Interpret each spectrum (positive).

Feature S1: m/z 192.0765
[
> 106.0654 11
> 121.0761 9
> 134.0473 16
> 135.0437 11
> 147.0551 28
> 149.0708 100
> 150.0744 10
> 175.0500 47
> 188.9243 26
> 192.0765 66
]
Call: Likely formula C9H9N3O2 ([M+H]+, ion C9H10N3O2+). It comes off at 49 s.
Fragment ions: 192.0765 = C9H10N3O2+ (precursor); 175.0500 = C9H7N2O2+ (NH3 lost); 149.0708 = C8H9N2O+ (HNCO lost); 147.0551 = C8H7N2O+ (CH3NO lost); 135.0437 = C8H7O2+ (CH3N3 lost); 121.0761 = C7H9N2+ (C2HNO2 lost); 106.0654 = C7H8N+ (C2H2N2O2 lost)

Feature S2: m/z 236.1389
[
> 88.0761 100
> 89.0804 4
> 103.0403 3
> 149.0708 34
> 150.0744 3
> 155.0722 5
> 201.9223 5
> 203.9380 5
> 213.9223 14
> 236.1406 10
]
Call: Likely formula C12H17N3O2 ([M+H]+, ion C12H18N3O2+). It comes off at 63 s.
Fragment ions: 236.1406 = C12H18N3O2+ (precursor); 149.0708 = C8H9N2O+ (C4H9NO lost); 88.0761 = C4H10NO+ (C8H8N2O lost)
Ranked candidates for C12H17N3O2 [M+H]+: N-(3-amino-4-methylphenyl)morpholine-4-carboxamide, Cc1ccc(NC(=O)N2CCOCC2)cc1N: 0.23; N-(5-amino-2-methylphenyl)morpholine-4-carboxamide, Cc1ccc(N)cc1NC(=O)N1CCOCC1: 0.05; other: 0.72

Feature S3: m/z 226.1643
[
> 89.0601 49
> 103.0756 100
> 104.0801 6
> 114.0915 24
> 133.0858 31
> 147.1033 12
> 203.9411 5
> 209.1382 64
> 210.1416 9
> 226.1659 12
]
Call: The ion is C9H24NO5+. Likely class: Organooxygen compounds. It comes off at 68 s.
Fragment ions: 226.1659 = C9H24NO5+ (precursor); 209.1382 = C9H21O5+ (NH3 lost); 147.1033 = C7H15O3+ (C2H9NO2 lost); 103.0756 = C5H11O2+ (C4H13NO3 lost); 89.0601 = C4H9O2+ (C5H15NO3 lost)

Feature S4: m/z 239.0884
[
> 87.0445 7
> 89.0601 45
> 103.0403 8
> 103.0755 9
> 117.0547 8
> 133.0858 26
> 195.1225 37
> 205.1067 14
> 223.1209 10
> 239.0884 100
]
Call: Likely formula C10H16O5 ([M+Na]+, ion C10H16NaO5+). Likely class: Carboxylic acids and derivatives. Another ion of the same compound would help confirm this. It comes off at 69 s.
Fragment ions: 239.0884 = C10H16NaO5+ (precursor); 117.0547 = C5H9O3+ (C5H7NaO2 lost); 103.0755 = C5H11O2+ (C5H5NaO3 lost); 103.0403 = C4H7O3+ (C6H9NaO2 lost); 89.0601 = C4H9O2+ (C6H7NaO3 lost); 87.0445 = C4H7O2+ (C6H9NaO3 lost)

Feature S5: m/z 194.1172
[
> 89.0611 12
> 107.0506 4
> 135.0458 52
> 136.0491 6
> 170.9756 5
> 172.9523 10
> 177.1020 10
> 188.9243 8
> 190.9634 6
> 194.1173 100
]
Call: The ion is C11H16NO2+. It comes off at 85 s.
Fragment ions: 194.1173 = C11H16NO2+ (precursor); 135.0458 = C8H7O2+ (C3H9N lost); 107.0506 = C7H7O+ (C4H9NO lost)

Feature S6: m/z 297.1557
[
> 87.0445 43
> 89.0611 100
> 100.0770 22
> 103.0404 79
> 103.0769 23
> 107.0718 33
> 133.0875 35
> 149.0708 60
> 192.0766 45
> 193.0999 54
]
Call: Likely formula C12H24O8 ([M+H]+, ion C12H25O8+). It comes off at 90 s.
Fragment ions: 107.0718 = C4H11O3+ (C8H14O5 lost); 103.0769 = C5H11O2+ (C7H14O6 lost); 103.0404 = C4H7O3+ (C8H18O5 lost); 89.0611 = C4H9O2+; 87.0445 = C4H7O2+

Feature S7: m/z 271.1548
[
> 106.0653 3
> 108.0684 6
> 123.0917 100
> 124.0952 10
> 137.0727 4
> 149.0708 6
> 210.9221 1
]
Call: Likely formula C15H18N4O ([M+H]+, ion C15H19N4O+). Likely class: Benzene and substituted derivatives. It comes off at 91 s.
Fragment ions: 149.0708 = C8H9N2O+ (C7H10N2 lost); 123.0917 = C7H11N2+ (C8H8N2O lost)
Ranked candidates for C15H18N4O [M+H]+: 1,3-bis(5-amino-2-methylphenyl)urea, Cc1ccc(N)cc1NC(=O)Nc1cc(N)ccc1C: 0.12; 1,3-bis(3-amino-4-methylphenyl)urea, Cc1ccc(NC(=O)Nc2ccc(C)c(N)c2)cc1N: 0.12; 1,3-bis(3-amino-2-methylphenyl)urea, Cc1c(N)cccc1NC(=O)Nc1cccc(N)c1C: 0.06; 1-(3-amino-4-methylphenyl)-3-(5-amino-2-methylphenyl)urea, Cc1ccc(NC(=O)Nc2cc(N)ccc2C)cc1N: 0.04; other: 0.66

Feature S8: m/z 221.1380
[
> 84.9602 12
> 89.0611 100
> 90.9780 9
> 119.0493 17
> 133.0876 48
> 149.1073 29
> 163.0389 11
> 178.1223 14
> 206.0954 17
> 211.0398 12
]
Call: Likely formula C10H20O5 ([M+H]+, ion C10H21O5+). It comes off at 92 s.
Fragment ions: 119.0493 = C8H7O+ (C2H14O4 lost); 89.0611 = C4H9O2+ (C6H12O3 lost)
Ranked candidates: 15-Crown-5, C1COCCOCCOCCOCCO1 as [M+H]+: 0.24; pentaethylene glycol, OCCOCCOCCOCCOCCO as [M+H-H2O]+: 0.14; 1,2,5,8,11-pentaoxacyclopentadecane, C1CCOOCCOCCOCCOC1 as [M+H]+: 0.03; other: 0.59

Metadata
Organism: Homo sapiens
Acquired on: Q Exactive
Preparation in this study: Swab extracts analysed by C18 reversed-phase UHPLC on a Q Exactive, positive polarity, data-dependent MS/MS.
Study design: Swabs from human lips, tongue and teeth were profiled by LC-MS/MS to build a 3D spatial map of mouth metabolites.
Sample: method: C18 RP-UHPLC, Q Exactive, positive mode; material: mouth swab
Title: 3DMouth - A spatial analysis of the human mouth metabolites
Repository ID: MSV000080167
